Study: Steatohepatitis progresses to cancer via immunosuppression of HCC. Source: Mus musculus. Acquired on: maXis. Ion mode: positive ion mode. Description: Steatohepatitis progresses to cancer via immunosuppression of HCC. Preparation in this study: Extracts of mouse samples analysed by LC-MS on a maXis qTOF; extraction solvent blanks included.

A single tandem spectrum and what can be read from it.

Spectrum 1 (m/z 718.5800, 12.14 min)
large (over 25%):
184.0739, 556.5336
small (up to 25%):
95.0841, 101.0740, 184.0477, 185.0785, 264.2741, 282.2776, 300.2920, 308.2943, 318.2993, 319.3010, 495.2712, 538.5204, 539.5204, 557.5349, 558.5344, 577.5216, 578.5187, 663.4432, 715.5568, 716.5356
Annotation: Level 3: PC O-32:1 | C40H80NO7P | [M+H]+.
Peak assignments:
184.0739 C5H15NO4P+
282.2776 C18H36NO+
318.2993 C18H40NO3+
538.5204 C34H68NO3+
539.5204 C38H67O+
577.5216 C37H69O4+
